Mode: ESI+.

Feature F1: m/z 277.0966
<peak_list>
  <p productMz="130.0639" height="100" assignment="C9H8N+"/>
  <p productMz="190.0387" height="8"/>
  <p productMz="195.1112" height="12"/>
  <p productMz="216.0188" height="9"/>
  <p productMz="231.0906" height="50" assignment="C16H11N2+ (loss of CH2O2)"/>
  <p productMz="232.0927" height="9"/>
  <p productMz="233.1094" height="46"/>
  <p productMz="234.1135" height="12"/>
  <p productMz="269.2188" height="8"/>
  <p productMz="277.0961" height="49" assignment="C17H13N2O2+ (precursor)"/>
</peak_list>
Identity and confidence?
C17H13N2O2+; most likely C17H12N2O2 as [M+H]+. No structure assigned. Eluted at 281 s.

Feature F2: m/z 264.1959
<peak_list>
  <p productMz="81.0718" height="10"/>
  <p productMz="109.1062" height="10"/>
  <p productMz="121.0632" height="100" assignment="C8H9O+"/>
  <p productMz="138.0915" height="58"/>
  <p productMz="191.1482" height="9"/>
  <p productMz="192.1742" height="11" assignment="C13H22N+ (loss of C3H4O2)"/>
  <p productMz="221.9695" height="9"/>
  <p productMz="224.1279" height="7"/>
  <p productMz="246.2214" height="23"/>
  <p productMz="264.1948" height="53" assignment="C16H26NO2+ (precursor)"/>
</peak_list>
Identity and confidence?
C16H26NO2+; most likely C16H25NO2 as [M+H]+. No structure assigned. Eluted at 290 s.
Structure candidates for C16H25NO2 [M+H]+, most likely first: N-[2-(4-hydroxyphenyl)ethyl]octanamide, CCCCCCCC(=O)NCCc1ccc(O)cc1, p=0.27; not listed, p=0.73

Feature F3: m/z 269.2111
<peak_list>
  <p productMz="81.0706" height="9"/>
  <p productMz="95.0858" height="13" assignment="C7H11+"/>
  <p productMz="123.1165" height="9" assignment="C9H15+"/>
  <p productMz="141.1251" height="20"/>
  <p productMz="205.1934" height="15" assignment="C15H25+ (loss of CH2O2 + H2O)"/>
  <p productMz="223.2068" height="10"/>
  <p productMz="233.1915" height="35"/>
  <p productMz="251.1994" height="100" assignment="C16H27O2+ (loss of H2O)"/>
  <p productMz="252.2026" height="12"/>
  <p productMz="269.2122" height="29" assignment="C16H29O3+ (precursor)"/>
</peak_list>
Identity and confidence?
The ion is C16H29O3+. Eluted at 322 s.

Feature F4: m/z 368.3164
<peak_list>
  <p productMz="86.0958" height="69" assignment="C5H12N+"/>
  <p productMz="95.0831" height="3"/>
  <p productMz="121.1010" height="4"/>
  <p productMz="132.1017" height="100" assignment="C6H14NO2+"/>
  <p productMz="133.1048" height="8"/>
  <p productMz="147.1149" height="3"/>
  <p productMz="161.1263" height="4"/>
  <p productMz="237.2186" height="8" assignment="C16H29O+"/>
  <p productMz="322.3073" height="10" assignment="C21H40NO+ (loss of CH2O2)"/>
  <p productMz="368.3148" height="40" assignment="C22H42NO3+ (precursor)"/>
</peak_list>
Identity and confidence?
[M+H]+ of FA 16:1 amide of leucine, C22H41NO3. Eluted at 429 s.

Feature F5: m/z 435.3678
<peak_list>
  <p productMz="89.0591" height="80"/>
  <p productMz="98.9821" height="23"/>
  <p productMz="99.1145" height="10"/>
  <p productMz="133.0847" height="72"/>
  <p productMz="151.0979" height="15"/>
  <p productMz="177.1118" height="30"/>
  <p productMz="197.2260" height="14" assignment="C14H29+"/>
  <p productMz="239.1475" height="78" assignment="C10H23O6+"/>
  <p productMz="285.2757" height="12"/>
  <p productMz="435.3670" height="100" assignment="C24H51O6+ (precursor)"/>
</peak_list>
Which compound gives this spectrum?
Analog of Laureth-5 (CCCCCCCCCCCCOCCOCCOCCOCCOCCO); mass difference +28.0313, +C2H4. Formula C24H50O6, [M+H]+. Suggests C2H4 more (chain two carbons longer, or two methyls). The scaffold is a hypothesis. Eluted at 440 s.

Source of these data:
Organism: Homo sapiens
Instrument: maXis
Study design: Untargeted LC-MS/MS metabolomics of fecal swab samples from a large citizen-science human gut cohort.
Material: feces
Extract: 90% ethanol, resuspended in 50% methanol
Clinical group: unhealthy (not otherwise specified)
Data set: AmericanGut3K dataset
Tags: Fecal
